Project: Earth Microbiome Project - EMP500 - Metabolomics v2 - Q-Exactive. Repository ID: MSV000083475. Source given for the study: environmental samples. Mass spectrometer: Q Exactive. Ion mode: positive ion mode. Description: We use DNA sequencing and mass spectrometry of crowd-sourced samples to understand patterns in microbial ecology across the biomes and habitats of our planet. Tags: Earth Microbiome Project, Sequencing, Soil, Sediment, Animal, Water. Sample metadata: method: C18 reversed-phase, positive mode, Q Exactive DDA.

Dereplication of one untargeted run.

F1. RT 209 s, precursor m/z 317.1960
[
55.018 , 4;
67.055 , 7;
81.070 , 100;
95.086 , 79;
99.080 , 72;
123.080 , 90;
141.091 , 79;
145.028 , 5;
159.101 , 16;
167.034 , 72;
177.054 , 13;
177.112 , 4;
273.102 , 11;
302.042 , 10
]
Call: Ion formula C16H29O6+; adduct and structure open.

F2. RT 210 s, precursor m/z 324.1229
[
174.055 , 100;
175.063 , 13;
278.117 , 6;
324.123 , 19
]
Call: Ion formula C19H18NO4+; adduct and structure open.

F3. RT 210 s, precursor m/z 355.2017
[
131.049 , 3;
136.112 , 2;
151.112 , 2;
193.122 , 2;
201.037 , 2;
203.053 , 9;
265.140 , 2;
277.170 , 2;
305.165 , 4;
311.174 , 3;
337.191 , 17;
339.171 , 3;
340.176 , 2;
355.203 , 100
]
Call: Ion formula C21H27N2O3+; adduct and structure open.

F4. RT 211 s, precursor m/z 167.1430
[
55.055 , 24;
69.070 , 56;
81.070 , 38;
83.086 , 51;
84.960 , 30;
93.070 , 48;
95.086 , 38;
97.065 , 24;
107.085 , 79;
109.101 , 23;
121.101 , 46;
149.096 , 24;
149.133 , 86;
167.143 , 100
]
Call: Ion formula C11H19O+; adduct and structure open.

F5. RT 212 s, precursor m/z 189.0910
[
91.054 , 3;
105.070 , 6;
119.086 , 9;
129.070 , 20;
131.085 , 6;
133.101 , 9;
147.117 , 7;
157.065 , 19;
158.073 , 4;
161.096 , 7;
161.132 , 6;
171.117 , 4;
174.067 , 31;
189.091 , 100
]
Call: Ion formula C12H13O2+; adduct and structure open.

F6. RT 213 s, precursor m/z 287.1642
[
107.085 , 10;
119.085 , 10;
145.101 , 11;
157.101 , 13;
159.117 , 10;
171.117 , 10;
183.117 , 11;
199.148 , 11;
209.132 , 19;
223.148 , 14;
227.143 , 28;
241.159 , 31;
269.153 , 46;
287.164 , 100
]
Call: Ion formula C18H23O3+; adduct and structure open.

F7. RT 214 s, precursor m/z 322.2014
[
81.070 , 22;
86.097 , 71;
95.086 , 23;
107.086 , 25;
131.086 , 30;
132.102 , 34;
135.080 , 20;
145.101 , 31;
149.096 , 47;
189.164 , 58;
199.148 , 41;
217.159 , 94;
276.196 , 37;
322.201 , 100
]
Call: Ion formula C18H28NO4+; adduct and structure open.

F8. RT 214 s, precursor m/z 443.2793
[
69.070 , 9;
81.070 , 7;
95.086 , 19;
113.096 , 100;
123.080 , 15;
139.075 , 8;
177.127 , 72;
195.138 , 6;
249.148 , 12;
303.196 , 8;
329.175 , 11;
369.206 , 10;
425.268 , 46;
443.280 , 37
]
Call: Ion formula C27H39O5+; adduct and structure open.

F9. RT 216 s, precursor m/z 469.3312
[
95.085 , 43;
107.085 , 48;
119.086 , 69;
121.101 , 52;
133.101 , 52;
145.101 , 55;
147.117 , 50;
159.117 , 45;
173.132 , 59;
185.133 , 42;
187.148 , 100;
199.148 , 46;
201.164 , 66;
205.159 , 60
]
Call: Ion formula C30H45O4+; adduct and structure open.

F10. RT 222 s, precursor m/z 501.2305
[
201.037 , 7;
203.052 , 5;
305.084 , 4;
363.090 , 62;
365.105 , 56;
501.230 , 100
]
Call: C22H38NaO11+; most likely C22H38O11 as [M+Na]+. No structure assigned.
Possible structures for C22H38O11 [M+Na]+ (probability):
- C=CC(C)(CCC=C(C)C)OC1OC(COC2OC(CO)C(O)C(O)C2O)C(O)C(O)C1O (in silico) 0.15
- C=CC(C)(CCC=C(C)C)OC1OC(CO)C(OC2OC(CO)C(O)C(O)C2O)C(O)C1O 0.07
- Jasminoside N, CC(C)=CCCC(C)=CCOC1OC(COC2OC(CO)C(O)C(O)C2O)C(O)C(O)C1O 0.05
- something else 0.73

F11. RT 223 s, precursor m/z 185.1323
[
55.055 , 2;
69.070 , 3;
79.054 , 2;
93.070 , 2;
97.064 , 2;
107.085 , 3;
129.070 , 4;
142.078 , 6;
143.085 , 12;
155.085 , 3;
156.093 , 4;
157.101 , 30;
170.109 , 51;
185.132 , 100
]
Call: Ion formula C14H17+; adduct and structure open.
Possible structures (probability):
- Chamazulene, CCc1ccc(C)c2ccc(C)c-2c1 as [M+H]+ 0.30
- CC1=CC2=C(C)C3(CC3)C(C)C(O)C2=C1 as [M+H-H2O]+ 0.04
- something else 0.66

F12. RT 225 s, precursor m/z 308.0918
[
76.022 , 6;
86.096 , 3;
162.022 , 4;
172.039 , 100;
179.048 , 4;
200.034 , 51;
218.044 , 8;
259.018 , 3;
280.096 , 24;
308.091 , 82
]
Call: Tentative composition C18H14NO4+.

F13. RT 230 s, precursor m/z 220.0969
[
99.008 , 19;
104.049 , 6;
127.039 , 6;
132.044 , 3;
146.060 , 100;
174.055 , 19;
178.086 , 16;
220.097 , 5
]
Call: Ion formula C12H14NO3+; adduct and structure open.

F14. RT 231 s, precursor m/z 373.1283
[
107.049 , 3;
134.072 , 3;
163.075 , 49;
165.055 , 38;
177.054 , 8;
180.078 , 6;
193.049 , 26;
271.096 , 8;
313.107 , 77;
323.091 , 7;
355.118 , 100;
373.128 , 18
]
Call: Ion formula C20H21O7+; adduct and structure open.

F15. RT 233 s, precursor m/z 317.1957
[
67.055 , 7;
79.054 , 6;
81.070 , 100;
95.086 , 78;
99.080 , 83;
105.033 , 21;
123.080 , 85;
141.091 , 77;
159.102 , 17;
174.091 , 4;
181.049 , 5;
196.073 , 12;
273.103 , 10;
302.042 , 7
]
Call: Ion formula C16H29O6+; adduct and structure open.

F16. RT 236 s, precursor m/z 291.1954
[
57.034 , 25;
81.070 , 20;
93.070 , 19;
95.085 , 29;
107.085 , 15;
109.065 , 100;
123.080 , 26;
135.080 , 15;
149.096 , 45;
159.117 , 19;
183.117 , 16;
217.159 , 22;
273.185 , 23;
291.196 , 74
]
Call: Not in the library, but it fragments like 8-[3-oxo-2-[(E)-pent-2-enyl]cyclopenten-1-yl]octanoic acid (CCC=CCC1=C(CCCCCCCC(=O)O)CCC1=O) offset by -2.0157 = -H2. 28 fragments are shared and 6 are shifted. Ion C18H27O3+, neutral C18H26O3. The scaffold is a hypothesis.

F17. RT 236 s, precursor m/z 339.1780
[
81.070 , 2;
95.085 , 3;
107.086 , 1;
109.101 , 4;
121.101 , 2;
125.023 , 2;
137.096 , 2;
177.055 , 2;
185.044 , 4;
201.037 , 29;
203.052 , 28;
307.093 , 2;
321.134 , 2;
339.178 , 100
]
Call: C16H28NaO6+; most likely C16H28O6 as [M+Na]+. No structure assigned.
Possible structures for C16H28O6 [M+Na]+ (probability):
- linalool glucoside, C=CC(C)(CCC=C(C)C)OC1OC(CO)C(O)C(O)C1O 0.05
- Geranyl beta-D-glucopyranoside, CC(C)=CCCC(C)=CCOC1OC(CO)C(O)C(O)C1O 0.05
- something else 0.90

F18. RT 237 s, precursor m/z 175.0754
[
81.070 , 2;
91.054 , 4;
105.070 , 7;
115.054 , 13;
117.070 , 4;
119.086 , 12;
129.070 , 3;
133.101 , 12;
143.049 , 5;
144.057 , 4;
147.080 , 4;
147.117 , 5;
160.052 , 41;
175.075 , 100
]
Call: Ion formula C11H11O2+; adduct and structure open.

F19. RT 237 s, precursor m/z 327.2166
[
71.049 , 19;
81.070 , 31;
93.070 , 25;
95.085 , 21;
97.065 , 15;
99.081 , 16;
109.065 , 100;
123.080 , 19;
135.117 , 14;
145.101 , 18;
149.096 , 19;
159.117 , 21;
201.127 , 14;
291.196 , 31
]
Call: Ion formula C18H31O5+; adduct and structure open.

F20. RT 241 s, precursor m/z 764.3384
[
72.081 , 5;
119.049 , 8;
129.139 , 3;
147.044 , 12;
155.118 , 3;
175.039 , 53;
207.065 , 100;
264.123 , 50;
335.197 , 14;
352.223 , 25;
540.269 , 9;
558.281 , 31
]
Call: C40H50N3O12+; most likely C40H49N3O12 as [M+H]+. No structure assigned.
Possible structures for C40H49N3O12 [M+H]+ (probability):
- COc1cc(C=CC(=O)NCCCCN(CCCNC(=O)C=Cc2cc(OC)c(O)c(OC)c2)C(=O)C=Cc2cc(OC)c(O)c(OC)c2)cc(OC)c1O (in silico) 0.19
- something else 0.81

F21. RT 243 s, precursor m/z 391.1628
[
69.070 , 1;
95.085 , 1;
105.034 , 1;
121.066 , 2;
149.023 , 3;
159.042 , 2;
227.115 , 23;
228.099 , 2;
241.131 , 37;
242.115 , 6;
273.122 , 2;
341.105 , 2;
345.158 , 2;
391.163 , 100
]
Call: C21H24N2NaO4+; most likely C21H24N2O4 as [M+Na]+. No structure assigned.
Possible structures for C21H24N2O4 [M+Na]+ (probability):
- O=C(Cc1ccccc1)NCCCCC(NC(=O)c1ccccc1)C(=O)O (in silico) 0.15
- something else 0.85

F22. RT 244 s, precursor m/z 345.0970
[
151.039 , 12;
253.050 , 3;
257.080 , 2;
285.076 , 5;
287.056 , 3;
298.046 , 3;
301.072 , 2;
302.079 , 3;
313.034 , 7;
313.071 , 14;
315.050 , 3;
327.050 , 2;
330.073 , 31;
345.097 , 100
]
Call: C18H17O7+; most likely C18H16O7 as [M+H]+. No structure assigned.

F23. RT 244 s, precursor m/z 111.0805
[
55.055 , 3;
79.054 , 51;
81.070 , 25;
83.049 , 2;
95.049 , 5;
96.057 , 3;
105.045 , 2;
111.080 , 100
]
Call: Ion formula C7H11O+; adduct and structure open.

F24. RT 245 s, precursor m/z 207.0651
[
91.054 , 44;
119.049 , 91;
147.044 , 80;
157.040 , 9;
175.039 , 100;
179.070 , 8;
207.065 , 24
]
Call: Ion formula C11H11O4+; adduct and structure open.

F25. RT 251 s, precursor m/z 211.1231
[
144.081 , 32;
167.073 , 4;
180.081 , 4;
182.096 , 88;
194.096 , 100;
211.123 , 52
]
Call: C14H15N2+; most likely C14H14N2 as [M+H]+. No structure assigned.
Possible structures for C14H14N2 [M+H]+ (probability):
- C=C1CCC2NCC13C2=Nc1ccccc13 0.21
- 3,5,6,11-tetrahydro-2H-indolizino[8,7-b]indole, C1=C2c3[nH]c4ccccc4c3CCN2CC1 0.08
- something else 0.71

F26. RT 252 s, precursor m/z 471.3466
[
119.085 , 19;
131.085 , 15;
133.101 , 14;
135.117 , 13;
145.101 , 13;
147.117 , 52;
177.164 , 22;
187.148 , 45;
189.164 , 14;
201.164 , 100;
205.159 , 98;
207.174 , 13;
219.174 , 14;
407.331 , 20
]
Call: Ion formula C30H47O4+; adduct and structure open.
Possible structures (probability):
- euscaphic acid, CC1CCC2(C(=O)O)CCC3(C)C(=CCC4C5(C)CC(O)C(O)C(C)(C)C5CCC43C)C2C1(C)O as [M+H-H2O]+ 0.30
- Goreishic acid I, CC1=C2C3=CCC4C5(C)CC(O)C(O)C(C)(C)C5CCC4(C)C3(C)CCC2(C(=O)O)CCC1C as [M+H]+ 0.04
- 3-Oxopomolic acid, CC1CCC2(C(=O)O)CCC3(C)C(=CCC4C5(C)CCC(=O)C(C)(C)C5CCC43C)C2C1(C)O as [M+H]+ 0.03
- something else 0.63

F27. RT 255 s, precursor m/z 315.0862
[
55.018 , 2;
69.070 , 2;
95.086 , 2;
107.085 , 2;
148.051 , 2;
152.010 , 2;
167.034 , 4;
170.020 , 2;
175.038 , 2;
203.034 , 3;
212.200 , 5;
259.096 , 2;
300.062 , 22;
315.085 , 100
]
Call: C17H15O6+; most likely C17H14O6 as [M+H]+. No structure assigned.

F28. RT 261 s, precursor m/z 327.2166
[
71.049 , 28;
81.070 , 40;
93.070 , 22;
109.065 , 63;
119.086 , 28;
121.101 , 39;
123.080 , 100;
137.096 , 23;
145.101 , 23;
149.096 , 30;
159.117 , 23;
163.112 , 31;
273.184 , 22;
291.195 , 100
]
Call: Ion formula C18H31O5+; adduct and structure open.

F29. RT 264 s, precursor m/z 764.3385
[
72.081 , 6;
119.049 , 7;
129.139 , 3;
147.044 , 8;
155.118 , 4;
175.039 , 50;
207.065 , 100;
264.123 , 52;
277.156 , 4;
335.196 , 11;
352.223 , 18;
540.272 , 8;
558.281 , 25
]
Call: C40H50N3O12+; most likely C40H49N3O12 as [M+H]+. No structure assigned.
Possible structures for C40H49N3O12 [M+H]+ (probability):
- COc1cc(C=CC(=O)NCCCCN(CCCNC(=O)C=Cc2cc(OC)c(O)c(OC)c2)C(=O)C=Cc2cc(OC)c(O)c(OC)c2)cc(OC)c1O (in silico) 0.19
- something else 0.81

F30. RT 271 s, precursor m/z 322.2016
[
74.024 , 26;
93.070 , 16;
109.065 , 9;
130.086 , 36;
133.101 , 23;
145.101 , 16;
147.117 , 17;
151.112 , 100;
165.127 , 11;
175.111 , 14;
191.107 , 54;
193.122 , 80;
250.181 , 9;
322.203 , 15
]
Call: Ion formula C18H28NO4+; adduct and structure open.

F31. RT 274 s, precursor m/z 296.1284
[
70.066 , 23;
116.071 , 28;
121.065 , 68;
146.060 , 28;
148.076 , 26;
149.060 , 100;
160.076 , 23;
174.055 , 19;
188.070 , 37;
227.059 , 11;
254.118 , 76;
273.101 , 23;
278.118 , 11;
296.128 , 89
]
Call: Ion formula C18H18NO3+; adduct and structure open.

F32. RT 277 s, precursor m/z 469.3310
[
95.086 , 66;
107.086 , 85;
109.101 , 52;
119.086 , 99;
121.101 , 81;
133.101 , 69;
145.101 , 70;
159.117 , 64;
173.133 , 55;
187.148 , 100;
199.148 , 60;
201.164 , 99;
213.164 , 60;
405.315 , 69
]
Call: C30H45O4+; most likely C30H44O4 as [M+H]+. No structure assigned.
Possible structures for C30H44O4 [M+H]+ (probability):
- CC1(C(=O)O)CCC2(C)CCC3(C)C(=C2C1)CC(=O)C1C2(C)CCC(=O)C(C)(C)C2CCC13C 0.07
- CC1(C)CCC23CCC4(C)C(CCC5C6(C)CC(=O)C(=O)C(C)(C)C6CCC54C)C2C1OC3=O 0.03
- something else 0.90

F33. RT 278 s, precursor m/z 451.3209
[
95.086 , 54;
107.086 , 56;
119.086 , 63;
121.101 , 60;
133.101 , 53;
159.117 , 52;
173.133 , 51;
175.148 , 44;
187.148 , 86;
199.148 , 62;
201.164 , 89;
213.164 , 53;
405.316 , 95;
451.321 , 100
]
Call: Ion formula C30H43O3+; adduct and structure open.
